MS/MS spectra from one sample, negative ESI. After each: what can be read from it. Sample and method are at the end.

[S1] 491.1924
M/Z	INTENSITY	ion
327.1240	235	C19H19O5-
316.1274	79
315.1239	1000	C18H19O5-
312.1003	110	C18H16O5-•
311.0923	65
300.1005	342	C17H16O5-•
269.0819	58
255.0664	75
96.9604	97
59.0139	56
Call: Level 3: C25H32O10 | [M-H]- | Massonianoside B or isomer | COc1cc(C2Oc3c(O)cc(CCCO)cc3C2CO)ccc1OC1OC(C)C(O)C(O)C1O. Class: Phenylpropanoids and polyketides / 2-arylbenzofuran flavonoids. Energy setting: 27.5.

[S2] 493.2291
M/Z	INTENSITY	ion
493.2285	1000	C22H37O12- (precursor)
283.1037	88	C10H19O9-
183.1391	682	C11H19O2-
165.1286	88	C11H17O-
121.0508	109	C4H9O4-
101.0246	141	C4H5O3-
89.0246	129	C3H5O3-
71.0139	191	C3H3O2-
61.9883	90
59.0138	222	C2H3O2-
Call: Composition C22H37O12-; not identified further. Energy setting: 27.5.

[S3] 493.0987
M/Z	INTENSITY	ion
493.0982	1000	C22H21O13- (precursor)
331.0417	358
330.0382	690	C16H10O8-•
316.0211	123
315.0146	543
287.0196	267
271.0242	153
259.0247	167	C13H7O6-
168.0066	115	C7H4O5-•
59.0138	200	C2H3O2-
Call: Composition C22H21O13-; not identified further. Class: Flavonoids. Energy setting: 27.5.

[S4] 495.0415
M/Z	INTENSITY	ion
423.0568	1000	C18H15O12-
379.0670	172	C17H15O10-
363.0357	113	C16H11O10-
261.0039	368
235.0246	286	C11H7O6-
217.0145	113
191.0352	666	C10H7O4-
189.0196	166
163.0404	218	C9H7O3-
161.0246	139	C9H5O3-
Call: C20H15O15-; most likely C20H16O15 as [M-H]-. No structure assigned. Energy setting: 27.5.

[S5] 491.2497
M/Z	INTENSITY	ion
491.2486	1000	C23H39O11- (precursor)
473.2395	57	C23H37O10-
269.1757	514	C15H25O4-
183.1028	175	C10H15O3-
181.1235	69	C11H17O2-
139.1131	170	C9H15O-
101.0247	59	C4H5O3-
87.0452	236	C4H7O2-
71.0138	76	C3H3O2-
59.0138	754	C2H3O2-
Call: C23H39O11-; most likely C21H36O9 as [M+CH3COO]-. No structure assigned. Energy setting: 27.5.

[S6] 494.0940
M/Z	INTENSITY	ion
431.0981	160
285.0403	80	C15H9O6-
284.0326	88
255.0299	69
227.0351	48	C13H7O4-
137.0247	46	C7H5O3-
101.0246	34
71.0139	49	C3H3O2-
61.9883	1000
59.0138	76	C2H3O2-
Call: The ion is best explained as C21H20NO13-. Energy setting: 27.5.

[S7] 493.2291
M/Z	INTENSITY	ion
493.2289	1000	C22H37O12- (precursor)
475.2176	94	C22H35O11-
227.1289	281	C12H19O4-
225.1498	65	C13H21O3-
223.0824	80	C8H15O7-
209.1184	54	C12H17O3-
161.0456	61	C6H9O5-
101.0245	92	C4H5O3-
71.0138	74	C3H3O2-
59.0138	881	C2H3O2-
Call: C22H37O12-; most likely C22H38O12 as [M-H]-. No structure assigned. Energy setting: 27.5.

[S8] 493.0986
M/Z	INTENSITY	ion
493.0982	1000	C22H21O13- (precursor)
313.0564	62	C13H13O9-
169.0139	63	C7H5O5-
168.0066	593	C7H4O5-•
149.9961	345
125.0246	530	C6H5O3-
124.0168	231	C6H4O3-•
123.0090	93
61.9883	96
59.0138	88	C2H3O2-
Call: Composition C22H21O13-; not identified further. Energy setting: 27.5.

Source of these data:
Species named by the depositors: Quercus aliena var. acutiserrata
Instrument: Q Exactive
Data set: Reference metabolome of Quercus aliena var. acutiserrata, several tissues, redundant spectra removed
